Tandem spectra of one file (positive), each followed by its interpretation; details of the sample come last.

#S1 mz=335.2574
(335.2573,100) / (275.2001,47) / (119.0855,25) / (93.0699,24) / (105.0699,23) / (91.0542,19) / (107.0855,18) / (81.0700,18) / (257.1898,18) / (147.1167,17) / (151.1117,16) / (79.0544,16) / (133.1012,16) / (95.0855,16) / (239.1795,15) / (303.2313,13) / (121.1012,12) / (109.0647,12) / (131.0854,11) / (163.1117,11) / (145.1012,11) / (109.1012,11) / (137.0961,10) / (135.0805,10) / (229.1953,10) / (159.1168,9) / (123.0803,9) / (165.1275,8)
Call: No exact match. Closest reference: FA 18:2;O3 ([M+H-2H2O]+ 293.2111), shifted by +42.0470 (+C3H6). That gives C21H35O3+. Most simply C3H6 more (longer chain), position undetermined. The scaffold is a hypothesis. tR 701 s.
Peak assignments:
  79.0544 = C6H7+
  81.0700 = C6H9+
  91.0542 = C7H7+
  93.0699 = C7H9+
  95.0855 = C7H11+
  105.0699 = C8H9+
  107.0855 = C8H11+
  109.0647 = C7H9O+
  109.1012 = C8H13+
  119.0855 = C9H11+
  121.1012 = C9H13+
  123.0803 = C8H11O+
  131.0854 = C10H11+
  133.1012 = C10H13+
  135.0805 = C9H11O+
  137.0961 = C9H13O+ (C12H22O2 lost)
  145.1012 = C11H13+ (C10H22O3 lost)
  147.1167 = C11H15+ (C10H20O3 lost)
  151.1117 = C10H15O+ (C11H20O2 lost)
  159.1168 = C12H15+ (C9H20O3 lost)
  163.1117 = C11H15O+ (C10H20O2 lost)
  165.1275 = C11H17O+ (C10H18O2 lost)
  229.1953 = C17H25+ (C4H10O3 lost)
  239.1795 = C18H23+ (C3H12O3 lost)
  257.1898 = C18H25O+ (C3H10O2 lost)
  275.2001 = C18H27O2+ (C3H8O lost)
  335.2573 = precursor

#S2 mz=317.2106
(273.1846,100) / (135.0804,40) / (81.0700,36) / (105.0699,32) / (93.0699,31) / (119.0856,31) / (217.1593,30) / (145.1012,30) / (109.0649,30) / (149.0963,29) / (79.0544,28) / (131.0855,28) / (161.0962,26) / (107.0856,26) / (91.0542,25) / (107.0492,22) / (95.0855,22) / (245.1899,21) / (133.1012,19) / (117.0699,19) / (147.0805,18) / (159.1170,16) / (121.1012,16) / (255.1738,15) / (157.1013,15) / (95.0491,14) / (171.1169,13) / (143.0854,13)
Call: Ion formula C20H29O3+; adduct and structure open. tR 699 s.
Peak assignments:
  79.0544 = C6H7+
  81.0700 = C6H9+
  91.0542 = C7H7+
  93.0699 = C7H9+
  95.0491 = C6H7O+
  95.0855 = C7H11+
  105.0699 = C8H9+
  107.0492 = C7H7O+
  107.0856 = C8H11+
  109.0649 = C7H9O+
  117.0699 = C9H9+
  119.0856 = C9H11+ (C11H18O3 lost)
  121.1012 = C9H13+ (C11H16O3 lost)
  131.0855 = C10H11+ (C10H18O3 lost)
  133.1012 = C10H13+ (C10H16O3 lost)
  135.0804 = C9H11O+ (C11H18O2 lost)
  143.0854 = C11H11+ (C9H18O3 lost)
  145.1012 = C11H13+ (C9H16O3 lost)
  147.0805 = C10H11O+ (C10H18O2 lost)
  149.0963 = C10H13O+ (C10H16O2 lost)
  157.1013 = C12H13+ (C8H16O3 lost)
  159.1170 = C12H15+ (C8H14O3 lost)
  161.0962 = C11H13O+ (C9H16O2 lost)
  171.1169 = C13H15+ (C7H14O3 lost)
  217.1593 = C15H21O+ (C5H8O2 lost)
  245.1899 = C17H25O+ (C3H4O2 lost)
  255.1738 = C18H23O+ (C2H6O2 lost)
  273.1846 = C18H25O2+ (C2H4O lost)

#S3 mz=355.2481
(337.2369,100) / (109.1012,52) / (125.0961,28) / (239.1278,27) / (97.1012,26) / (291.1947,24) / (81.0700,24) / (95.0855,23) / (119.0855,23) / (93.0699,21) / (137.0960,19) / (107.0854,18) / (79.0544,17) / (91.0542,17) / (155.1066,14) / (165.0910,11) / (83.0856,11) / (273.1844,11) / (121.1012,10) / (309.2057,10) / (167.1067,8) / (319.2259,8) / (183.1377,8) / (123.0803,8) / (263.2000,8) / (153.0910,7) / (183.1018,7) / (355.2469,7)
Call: Ion formula C20H35O5+; adduct and structure open. tR 698 s.
Peak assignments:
  79.0544 = C6H7+
  81.0700 = C6H9+
  83.0856 = C6H11+
  91.0542 = C7H7+
  93.0699 = C7H9+
  95.0855 = C7H11+
  97.1012 = C7H13+
  107.0854 = C8H11+
  109.1012 = C8H13+
  119.0855 = C9H11+
  121.1012 = C9H13+
  123.0803 = C8H11O+
  125.0961 = C8H13O+
  137.0960 = C9H13O+
  153.0910 = C9H13O2+
  155.1066 = C9H15O2+
  165.0910 = C10H13O2+ (C10H22O3 lost)
  167.1067 = C10H15O2+ (C10H20O3 lost)
  183.1018 = C10H15O3+ (C10H20O2 lost)
  183.1377 = C11H19O2+ (C9H16O3 lost)
  239.1278 = C13H19O4+ (C7H16O lost)
  263.2000 = C17H27O2+ (C3H8O3 lost)
  273.1844 = C18H25O2+ (C2H10O3 lost)
  291.1947 = C18H27O3+ (C2H8O2 lost)
  309.2057 = C18H29O4+ (C2H6O lost)
  319.2259 = C20H31O3+ (2 H2O lost)
  337.2369 = C20H33O4+ (H2O lost)
  355.2469 = precursor

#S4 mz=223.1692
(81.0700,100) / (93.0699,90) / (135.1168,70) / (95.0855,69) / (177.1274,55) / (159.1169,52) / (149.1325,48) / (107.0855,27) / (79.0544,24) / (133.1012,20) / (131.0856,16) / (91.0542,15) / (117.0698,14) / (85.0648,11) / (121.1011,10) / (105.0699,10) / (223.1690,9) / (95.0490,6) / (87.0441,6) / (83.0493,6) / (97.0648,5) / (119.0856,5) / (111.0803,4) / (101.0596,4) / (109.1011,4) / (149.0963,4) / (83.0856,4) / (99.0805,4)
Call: Ion formula C14H23O2+; adduct and structure open. tR 704 s.
Peak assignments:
  79.0544 = C6H7+ (C8H16O2 lost)
  81.0700 = C6H9+ (C8H14O2 lost)
  83.0493 = C5H7O+ (C9H16O lost)
  85.0648 = C5H9O+ (C9H14O lost)
  87.0441 = C4H7O2+ (C10H16 lost)
  91.0542 = C7H7+ (C7H16O2 lost)
  93.0699 = C7H9+ (C7H14O2 lost)
  95.0490 = C6H7O+ (C8H16O lost)
  95.0855 = C7H11+ (C7H12O2 lost)
  97.0648 = C6H9O+ (C8H14O lost)
  105.0699 = C8H9+ (C6H14O2 lost)
  107.0855 = C8H11+ (C6H12O2 lost)
  111.0803 = C7H11O+ (C7H12O lost)
  117.0698 = C9H9+ (C5H14O2 lost)
  119.0856 = C9H11+ (C5H12O2 lost)
  121.1011 = C9H13+ (C5H10O2 lost)
  133.1012 = C10H13+ (C4H10O2 lost)
  135.1168 = C10H15+ (C4H8O2 lost)
  149.1325 = C11H17+ (C3H6O2 lost)
  159.1169 = C12H15+ (C2H8O2 lost)
  177.1274 = C12H17O+ (C2H6O lost)
  223.1690 = precursor

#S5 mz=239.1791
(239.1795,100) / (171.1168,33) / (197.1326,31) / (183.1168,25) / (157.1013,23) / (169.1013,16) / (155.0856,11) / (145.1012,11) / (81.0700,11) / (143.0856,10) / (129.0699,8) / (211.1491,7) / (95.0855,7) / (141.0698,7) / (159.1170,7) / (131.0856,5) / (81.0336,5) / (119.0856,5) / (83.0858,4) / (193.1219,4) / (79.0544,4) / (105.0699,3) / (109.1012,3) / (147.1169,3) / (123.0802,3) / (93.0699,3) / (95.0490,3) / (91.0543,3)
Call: Ion formula C18H23+; adduct and structure open. tR 704 s.
Peak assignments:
  79.0544 = C6H7+ (C12H16 lost)
  81.0700 = C6H9+ (C12H14 lost)
  83.0858 = C6H11+ (C12H12 lost)
  91.0543 = C7H7+ (C11H16 lost)
  93.0699 = C7H9+ (C11H14 lost)
  95.0855 = C7H11+ (C11H12 lost)
  105.0699 = C8H9+ (C10H14 lost)
  109.1012 = C8H13+ (C10H10 lost)
  119.0856 = C9H11+ (C9H12 lost)
  129.0699 = C10H9+ (C8H14 lost)
  131.0856 = C10H11+ (C8H12 lost)
  141.0698 = C11H9+ (C7H14 lost)
  143.0856 = C11H11+ (C7H12 lost)
  145.1012 = C11H13+ (C7H10 lost)
  147.1169 = C11H15+ (C7H8 lost)
  155.0856 = C12H11+ (C6H12 lost)
  157.1013 = C12H13+ (C6H10 lost)
  159.1170 = C12H15+ (C6H8 lost)
  169.1013 = C13H13+ (C5H10 lost)
  171.1168 = C13H15+ (C5H8 lost)
  183.1168 = C14H15+ (C4H8 lost)
  197.1326 = C15H17+ (C3H6 lost)
  211.1491 = C16H19+ (C2H4 lost)
  239.1795 = precursor

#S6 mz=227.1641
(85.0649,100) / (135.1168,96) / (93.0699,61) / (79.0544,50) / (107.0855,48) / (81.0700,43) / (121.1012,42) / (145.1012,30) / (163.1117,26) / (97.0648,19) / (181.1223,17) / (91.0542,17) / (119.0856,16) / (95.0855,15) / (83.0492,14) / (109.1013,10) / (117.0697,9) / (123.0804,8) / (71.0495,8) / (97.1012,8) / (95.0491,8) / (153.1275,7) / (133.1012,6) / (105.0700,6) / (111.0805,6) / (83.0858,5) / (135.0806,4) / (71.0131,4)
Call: Ion formula C13H23O3+; adduct and structure open. tR 703 s.
Peak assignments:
  71.0131 = C3H3O2+ (C10H20O lost)
  71.0495 = C4H7O+ (C9H16O2 lost)
  79.0544 = C6H7+ (C7H16O3 lost)
  81.0700 = C6H9+ (C7H14O3 lost)
  83.0492 = C5H7O+ (C8H16O2 lost)
  83.0858 = C6H11+ (C7H12O3 lost)
  85.0649 = C5H9O+ (C8H14O2 lost)
  91.0542 = C7H7+ (C6H16O3 lost)
  93.0699 = C7H9+ (C6H14O3 lost)
  95.0491 = C6H7O+ (C7H16O2 lost)
  95.0855 = C7H11+ (C6H12O3 lost)
  97.0648 = C6H9O+ (C7H14O2 lost)
  97.1012 = C7H13+ (C6H10O3 lost)
  105.0700 = C8H9+ (C5H14O3 lost)
  107.0855 = C8H11+ (C5H12O3 lost)
  109.1013 = C8H13+ (C5H10O3 lost)
  111.0805 = C7H11O+ (C6H12O2 lost)
  117.0697 = C9H9+ (C4H14O3 lost)
  119.0856 = C9H11+ (C4H12O3 lost)
  121.1012 = C9H13+ (C4H10O3 lost)
  123.0804 = C8H11O+ (C5H12O2 lost)
  133.1012 = C10H13+ (C3H10O3 lost)
  135.1168 = C10H15+ (C3H8O3 lost)
  145.1012 = C11H13+ (C2H10O3 lost)
  153.1275 = C10H17O+ (C3H6O2 lost)
  163.1117 = C11H15O+ (C2H8O2 lost)
  181.1223 = C11H17O2+ (C2H6O lost)

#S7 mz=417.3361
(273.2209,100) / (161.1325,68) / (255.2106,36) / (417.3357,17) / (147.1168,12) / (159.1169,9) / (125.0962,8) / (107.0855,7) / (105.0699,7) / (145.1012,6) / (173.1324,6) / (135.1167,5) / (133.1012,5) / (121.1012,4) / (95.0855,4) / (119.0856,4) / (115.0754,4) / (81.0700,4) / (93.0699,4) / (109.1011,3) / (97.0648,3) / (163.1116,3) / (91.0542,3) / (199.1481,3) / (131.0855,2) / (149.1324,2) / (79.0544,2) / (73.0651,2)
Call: [M+H]+, C27H44O3, CC1CCC2(OC1)OC1CC3C4CCC5CC(O)CCC5(C)C4CCC3(C)C1C2C, Tigogenin [level 2]. tR 698 s.
Peak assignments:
  79.0544 = C6H7+
  81.0700 = C6H9+
  91.0542 = C7H7+
  93.0699 = C7H9+
  95.0855 = C7H11+
  105.0699 = C8H9+
  107.0855 = C8H11+
  109.1011 = C8H13+
  119.0856 = C9H11+
  121.1012 = C9H13+
  125.0962 = C8H13O+
  131.0855 = C10H11+
  133.1012 = C10H13+
  135.1167 = C10H15+
  145.1012 = C11H13+
  147.1168 = C11H15+
  149.1324 = C11H17+
  159.1169 = C12H15+
  161.1325 = C12H17+
  173.1324 = C13H17+
  199.1481 = C15H19+
  255.2106 = C19H27+ (C8H18O3 lost)
  273.2209 = C19H29O+ (C8H16O2 lost)
  417.3357 = precursor

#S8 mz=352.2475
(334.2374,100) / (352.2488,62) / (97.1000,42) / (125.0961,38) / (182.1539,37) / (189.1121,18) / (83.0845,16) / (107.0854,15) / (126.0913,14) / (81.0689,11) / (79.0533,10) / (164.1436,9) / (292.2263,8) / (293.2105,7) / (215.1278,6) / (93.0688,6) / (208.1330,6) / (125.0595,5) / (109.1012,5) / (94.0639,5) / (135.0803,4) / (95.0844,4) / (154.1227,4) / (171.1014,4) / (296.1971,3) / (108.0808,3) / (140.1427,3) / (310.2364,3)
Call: Ion formula C20H34NO4+; adduct and structure open. tR 702 s.
Peak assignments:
  79.0533 = C6H7+
  81.0689 = C6H9+
  83.0845 = C6H11+
  107.0854 = C8H11+
  109.1012 = C8H13+
  125.0595 = C7H9O2+
  125.0961 = C8H13O+
  126.0913 = C7H12NO+
  164.1436 = C11H18N+ (C9H16O4 lost)
  182.1539 = C11H20NO+ (C9H14O3 lost)
  189.1121 = C9H17O4+ (C11H17N lost)
  208.1330 = C12H18NO2+ (C8H16O2 lost)
  215.1278 = C11H19O4+ (C9H15N lost)
  292.2263 = C18H30NO2+ (C2H4O2 lost)
  293.2105 = C18H29O3+ (C2H5NO lost)
  334.2374 = C20H32NO3+ (H2O lost)
  352.2488 = precursor

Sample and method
Sample origin: Solanum lycopersicum
Instrument: Q Exactive
This injection: extract: methanol-water (1:1); method: Scherzo column, positive ESI, Q Exactive; material: Seedling; time: 24h
Project: Tomato Endophyte Positive Mode
